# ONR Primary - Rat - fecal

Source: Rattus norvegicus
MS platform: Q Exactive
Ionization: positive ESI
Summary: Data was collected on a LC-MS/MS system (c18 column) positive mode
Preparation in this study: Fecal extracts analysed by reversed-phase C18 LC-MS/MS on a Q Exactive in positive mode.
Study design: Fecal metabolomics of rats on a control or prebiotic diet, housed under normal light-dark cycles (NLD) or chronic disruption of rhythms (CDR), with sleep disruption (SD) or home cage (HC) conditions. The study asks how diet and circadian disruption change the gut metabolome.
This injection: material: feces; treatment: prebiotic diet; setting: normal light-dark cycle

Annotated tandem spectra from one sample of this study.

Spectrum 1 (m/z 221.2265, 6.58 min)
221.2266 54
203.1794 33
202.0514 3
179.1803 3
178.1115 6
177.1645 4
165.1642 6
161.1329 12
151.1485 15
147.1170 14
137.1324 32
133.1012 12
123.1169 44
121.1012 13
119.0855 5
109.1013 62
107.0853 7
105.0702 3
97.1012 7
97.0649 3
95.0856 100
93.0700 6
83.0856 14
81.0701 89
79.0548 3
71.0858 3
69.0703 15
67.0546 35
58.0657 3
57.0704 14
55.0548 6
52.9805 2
Composition C16H29+; not identified further. (p = 1.00).
Assigned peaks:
55.0548 C4H7+
57.0704 C4H9+
67.0546 C5H7+
69.0703 C5H9+
81.0701 C6H9+
83.0856 C6H11+
93.0700 C7H9+
95.0856 C7H11+
97.1012 C7H13+
107.0853 C8H11+
109.1013 C8H13+
121.1012 C9H13+
123.1169 C9H15+
137.1324 C10H17+
151.1485 C11H19+
165.1642 C12H21+
221.2266 precursor

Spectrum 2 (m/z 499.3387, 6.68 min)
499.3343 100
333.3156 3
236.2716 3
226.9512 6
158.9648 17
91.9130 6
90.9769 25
No confident match or formula.

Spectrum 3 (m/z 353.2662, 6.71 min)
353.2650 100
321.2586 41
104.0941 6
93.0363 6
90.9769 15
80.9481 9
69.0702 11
Not annotated.

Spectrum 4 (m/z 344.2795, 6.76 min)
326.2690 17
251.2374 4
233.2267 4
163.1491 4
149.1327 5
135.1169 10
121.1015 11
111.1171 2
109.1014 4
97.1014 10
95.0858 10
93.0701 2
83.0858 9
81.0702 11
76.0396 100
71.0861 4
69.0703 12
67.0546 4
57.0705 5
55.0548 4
Composition C19H38NO4+; not identified further. Class: Carboxylic acids and derivatives. (p = 1.00).
Assigned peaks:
55.0548 C4H7+
57.0705 C4H9+
67.0546 C5H7+
69.0703 C5H9+
71.0861 C5H11+
76.0396 C2H6NO2+
81.0702 C6H9+
83.0858 C6H11+
95.0858 C7H11+
97.1014 C7H13+
109.1014 C8H13+
121.1015 C9H13+
135.1169 C10H15+
149.1327 C11H17+
163.1491 C12H19+
233.2267 C17H29+
251.2374 C17H31O+
326.2690 C19H36NO3+

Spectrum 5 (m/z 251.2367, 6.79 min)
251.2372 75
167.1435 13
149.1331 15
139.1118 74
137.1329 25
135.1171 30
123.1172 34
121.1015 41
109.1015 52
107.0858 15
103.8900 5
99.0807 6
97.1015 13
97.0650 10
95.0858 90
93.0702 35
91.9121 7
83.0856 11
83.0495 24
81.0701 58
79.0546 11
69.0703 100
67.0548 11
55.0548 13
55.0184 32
Composition C17H31O+; not identified further. (p = 0.99).
Assigned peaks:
55.0184 C3H3O+
55.0548 C4H7+
67.0548 C5H7+
69.0703 C5H9+
79.0546 C6H7+
81.0701 C6H9+
83.0495 C5H7O+
83.0856 C6H11+
93.0702 C7H9+
95.0858 C7H11+
97.0650 C6H9O+
97.1015 C7H13+
99.0807 C6H11O+
107.0858 C8H11+
109.1015 C8H13+
121.1015 C9H13+
123.1172 C9H15+
135.1171 C10H15+
137.1329 C10H17+
139.1118 C9H15O+
149.1331 C11H17+
167.1435 C11H19O+
251.2372 precursor

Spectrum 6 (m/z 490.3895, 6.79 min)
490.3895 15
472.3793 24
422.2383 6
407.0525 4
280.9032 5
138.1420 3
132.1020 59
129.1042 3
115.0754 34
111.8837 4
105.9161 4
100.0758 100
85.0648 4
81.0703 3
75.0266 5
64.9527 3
Composition C30H52NO4+; not identified further. (p = 0.95).
Chance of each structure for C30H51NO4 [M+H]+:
CC(CCC(=O)NCCCCCC(=O)O)C1CCC2C3CCC4CC(O)CCC4(C)C3CCC12C 0.19
leucinolithocholic acid, CC(C)CC(NC(=O)CCC(C)C1CCC2C3CCC4CC(O)CCC4(C)C3CCC12C)C(=O)O 0.07
isoleucinolithocholic acid, CCC(C)C(NC(=O)CCC(C)C1CCC2C3CCC4CC(O)CCC4(C)C3CCC12C)C(=O)O 0.05
CC(C)C(CC(=O)O)NC(=O)CCC(C)C1CCC2C3CCC4CC(O)CCC4(C)C3CCC12C 0.05
CCOC(=O)CCCNC(=O)CCC(C)C1CCC2C3CCC4CC(O)CCC4(C)C3CCC12C (in silico) 0.03
other 0.61
Assigned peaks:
100.0758 C5H10NO+
115.0754 C6H11O2+
132.1020 C6H14NO2+
472.3793 C30H50NO3+
490.3895 precursor

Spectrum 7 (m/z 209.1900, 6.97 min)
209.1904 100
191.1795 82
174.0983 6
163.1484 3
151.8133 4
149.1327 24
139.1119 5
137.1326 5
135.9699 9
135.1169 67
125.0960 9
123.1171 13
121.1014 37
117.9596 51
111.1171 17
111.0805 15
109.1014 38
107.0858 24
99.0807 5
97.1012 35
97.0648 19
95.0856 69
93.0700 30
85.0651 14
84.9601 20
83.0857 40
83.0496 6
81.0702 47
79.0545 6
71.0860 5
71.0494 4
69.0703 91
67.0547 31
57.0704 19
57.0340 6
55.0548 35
Composition C14H25O+; not identified further. (p = 1.00).
Assigned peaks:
55.0548 C4H7+
57.0340 C3H5O+
57.0704 C4H9+
67.0547 C5H7+
69.0703 C5H9+
71.0494 C4H7O+
71.0860 C5H11+
79.0545 C6H7+
81.0702 C6H9+
83.0496 C5H7O+
83.0857 C6H11+
85.0651 C5H9O+
93.0700 C7H9+
95.0856 C7H11+
97.0648 C6H9O+
97.1012 C7H13+
99.0807 C6H11O+
107.0858 C8H11+
109.1014 C8H13+
111.0805 C7H11O+
111.1171 C8H15+
121.1014 C9H13+
123.1171 C9H15+
125.0960 C8H13O+
135.1169 C10H15+
137.1326 C10H17+
139.1119 C9H15O+
149.1327 C11H17+
191.1795 C14H23+
209.1904 precursor

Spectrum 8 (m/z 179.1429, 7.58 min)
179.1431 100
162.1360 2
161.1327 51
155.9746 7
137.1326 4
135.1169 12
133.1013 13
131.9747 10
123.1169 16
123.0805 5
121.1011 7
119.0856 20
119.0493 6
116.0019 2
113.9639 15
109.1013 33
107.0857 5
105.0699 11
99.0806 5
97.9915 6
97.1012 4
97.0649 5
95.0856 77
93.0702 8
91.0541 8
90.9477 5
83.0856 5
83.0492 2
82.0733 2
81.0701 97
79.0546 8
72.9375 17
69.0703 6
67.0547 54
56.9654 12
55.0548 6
Composition C12H19O+; not identified further. (p = 1.00).
Assigned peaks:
55.0548 C4H7+
67.0547 C5H7+
69.0703 C5H9+
79.0546 C6H7+
81.0701 C6H9+
83.0856 C6H11+
91.0541 C7H7+
93.0702 C7H9+
95.0856 C7H11+
97.0649 C6H9O+
97.1012 C7H13+
99.0806 C6H11O+
105.0699 C8H9+
107.0857 C8H11+
109.1013 C8H13+
119.0856 C9H11+
121.1011 C9H13+
123.0805 C8H11O+
123.1169 C9H15+
133.1013 C10H13+
135.1169 C10H15+
137.1326 C10H17+
161.1327 C12H17+
179.1431 precursor
